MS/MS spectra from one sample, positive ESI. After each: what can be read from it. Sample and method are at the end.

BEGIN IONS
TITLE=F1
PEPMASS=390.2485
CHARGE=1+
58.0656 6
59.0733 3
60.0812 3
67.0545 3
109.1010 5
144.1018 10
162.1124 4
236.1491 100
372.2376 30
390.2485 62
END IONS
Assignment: Best ion formula, uncertain: C19H36NO7+. This ion alone may not settle the call. Elutes at 173 s.
Peak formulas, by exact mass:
  390.2485 C19H36NO7+ (precursor)
  372.2376 C19H34NO6+ loss of H2O
  236.1491 C10H22NO5+
  144.1018 C7H14NO2+
  109.1010 C8H13+
  58.0656 C3H8N+

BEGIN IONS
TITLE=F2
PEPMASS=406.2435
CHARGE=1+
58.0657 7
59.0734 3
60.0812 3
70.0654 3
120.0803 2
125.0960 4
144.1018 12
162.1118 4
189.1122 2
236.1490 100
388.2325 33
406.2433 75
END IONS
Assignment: Ion C19H36NO8+, likely [M+H]+ of C19H35NO8; structure open. Elutes at 174 s.
Peak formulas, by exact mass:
  406.2433 C19H36NO8+ (precursor)
  388.2325 C19H34NO7+ loss of H2O
  236.1490 C10H22NO5+
  162.1118 C7H16NO3+
  144.1018 C7H14NO2+
  58.0657 C3H8N+

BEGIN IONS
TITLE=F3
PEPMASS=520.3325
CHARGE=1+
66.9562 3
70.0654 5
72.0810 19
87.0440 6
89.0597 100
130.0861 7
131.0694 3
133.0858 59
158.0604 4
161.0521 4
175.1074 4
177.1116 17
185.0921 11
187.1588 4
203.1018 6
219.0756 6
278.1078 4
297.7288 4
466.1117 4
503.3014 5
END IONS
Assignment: The ion is C22H50NO12+. Elutes at 174 s.
Peak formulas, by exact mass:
  177.1116 C8H17O4+
  158.0604 C10H8NO+
  89.0597 C4H9O2+
  87.0440 C4H7O2+

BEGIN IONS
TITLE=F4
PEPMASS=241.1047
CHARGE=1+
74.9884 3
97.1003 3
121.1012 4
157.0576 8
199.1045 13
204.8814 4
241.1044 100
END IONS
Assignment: Unassigned. Elutes at 175 s.

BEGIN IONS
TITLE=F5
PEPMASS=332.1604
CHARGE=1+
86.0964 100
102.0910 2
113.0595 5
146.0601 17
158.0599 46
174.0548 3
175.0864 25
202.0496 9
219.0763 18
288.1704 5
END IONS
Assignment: The ion is C17H22N3O4+. Elutes at 179 s.
Peak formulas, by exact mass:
  288.1704 C16H22N3O2+ loss of CO2
  219.0763 C11H11N2O3+
  202.0496 C11H8NO3+
  175.0864 C10H11N2O+
  158.0599 C10H8NO+
  146.0601 C9H8NO+
  113.0595 C6H9O2+
  86.0964 C5H12N+

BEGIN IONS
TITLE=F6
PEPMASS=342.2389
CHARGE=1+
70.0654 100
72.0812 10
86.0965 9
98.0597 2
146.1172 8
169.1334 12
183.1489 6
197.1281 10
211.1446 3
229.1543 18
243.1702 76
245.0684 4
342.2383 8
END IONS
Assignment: Ion C17H32N3O4+, likely [M+H]+ of C17H31N3O4; structure open. Elutes at 182 s.
Peak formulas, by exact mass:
  342.2383 C17H32N3O4+ (precursor)
  243.1702 C12H23N2O3+ loss of C5H9NO
  229.1543 C11H21N2O3+
  197.1281 C10H17N2O2+
  183.1489 C10H19N2O+
  169.1334 C9H17N2O+
  146.1172 C7H16NO2+
  86.0965 C5H12N+
  72.0812 C4H10N+
  70.0654 C4H8N+

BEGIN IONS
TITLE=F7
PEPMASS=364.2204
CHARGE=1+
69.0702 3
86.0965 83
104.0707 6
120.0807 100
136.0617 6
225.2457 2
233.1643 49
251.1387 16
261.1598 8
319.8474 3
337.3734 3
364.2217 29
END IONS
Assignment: Ion C17H31N3NaO4+, likely [M+Na]+ of C17H31N3O4; structure open. This ion alone may not settle the call. Elutes at 182 s.
Peak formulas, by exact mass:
  364.2217 C17H31N3NaO4+ (precursor)
  261.1598 C15H21N2O2+
  251.1387 C13H19N2O3+
  233.1643 C14H21N2O+
  120.0807 C8H10N+
  104.0707 C4H10NO2+
  86.0965 C5H12N+

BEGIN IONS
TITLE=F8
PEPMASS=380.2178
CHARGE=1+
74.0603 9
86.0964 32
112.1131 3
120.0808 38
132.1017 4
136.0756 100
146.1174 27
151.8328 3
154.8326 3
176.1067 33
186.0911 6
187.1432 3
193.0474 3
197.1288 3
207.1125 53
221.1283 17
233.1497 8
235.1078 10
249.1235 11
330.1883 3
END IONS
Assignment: Ion C19H30N3O5+, likely [M+H]+ of C19H29N3O5; structure open. Elutes at 183 s.
Peak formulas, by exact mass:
  249.1235 C13H17N2O3+
  235.1078 C12H15N2O3+
  233.1497 C10H21N2O4+
  221.1283 C12H17N2O2+
  207.1125 C11H15N2O2+
  186.0911 C12H12NO+
  176.1067 C11H14NO+
  146.1174 C7H16NO2+
  136.0756 C8H10NO+
  120.0808 C8H10N+
  86.0964 C5H12N+
  74.0603 C3H8NO+

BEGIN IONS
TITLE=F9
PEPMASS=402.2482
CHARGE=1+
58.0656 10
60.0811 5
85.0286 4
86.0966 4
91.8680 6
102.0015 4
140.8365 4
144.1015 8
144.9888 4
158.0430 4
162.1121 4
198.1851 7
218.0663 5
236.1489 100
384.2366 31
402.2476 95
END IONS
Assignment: Level 4: C20H35NO7 | [M+H]+. Elutes at 191 s.
Peak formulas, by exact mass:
  402.2476 C20H36NO7+ (precursor)
  384.2366 C20H34NO6+ loss of H2O
  236.1489 C10H22NO5+
  218.0663 C8H12NO6+
  198.1851 C12H24NO+
  162.1121 C7H16NO3+
  144.1015 C7H14NO2+
  86.0966 C5H12N+
  60.0811 C3H10N+
  58.0656 C3H8N+

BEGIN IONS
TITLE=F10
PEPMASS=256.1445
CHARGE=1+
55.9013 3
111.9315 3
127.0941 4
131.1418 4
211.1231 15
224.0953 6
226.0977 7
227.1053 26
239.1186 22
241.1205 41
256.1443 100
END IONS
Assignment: Ion C15H18N3O+, likely [M+H]+ of C15H17N3O; structure open. Class: Indoles and derivatives. Elutes at 196 s.
Peak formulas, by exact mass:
  256.1443 C15H18N3O+ (precursor)
  241.1205 C14H15N3O+•
  239.1186 C15H15N2O+ loss of NH3
  227.1053 C13H13N3O+•
  226.0977 C13H12N3O+ loss of C2H6
  224.0953 C14H12N2O+•
  211.1231 C14H15N2+ loss of CH3NO

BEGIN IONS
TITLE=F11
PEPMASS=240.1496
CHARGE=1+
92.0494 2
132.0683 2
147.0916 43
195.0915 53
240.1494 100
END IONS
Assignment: Ion C15H18N3+, likely [M+H]+ of C15H17N3; structure open. Elutes at 199 s.
Peak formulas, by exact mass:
  240.1494 C15H18N3+ (precursor)
  195.0915 C13H11N2+ loss of C2H7N
  147.0916 C9H11N2+ loss of C6H7N
Possible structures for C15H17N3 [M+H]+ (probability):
  1,1-dimethyl-2,3-diphenylguanidine, CN(C)C(=Nc1ccccc1)Nc1ccccc1: 43%
  not listed: 57%

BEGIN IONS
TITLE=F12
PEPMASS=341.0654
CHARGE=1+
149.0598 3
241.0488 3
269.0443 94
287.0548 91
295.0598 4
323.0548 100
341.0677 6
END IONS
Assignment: The ion is C18H13O7+. Elutes at 205 s.
Peak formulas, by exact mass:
  341.0677 C18H13O7+ (precursor)
  323.0548 C18H11O6+ loss of H2O
  295.0598 C17H11O5+ loss of CH2O2
  287.0548 C15H11O6+ loss of C3H2O
  269.0443 C15H9O5+ loss of C3H4O2

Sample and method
Source given for the study: environmental samples
Mass spectrometer: Q Exactive
Run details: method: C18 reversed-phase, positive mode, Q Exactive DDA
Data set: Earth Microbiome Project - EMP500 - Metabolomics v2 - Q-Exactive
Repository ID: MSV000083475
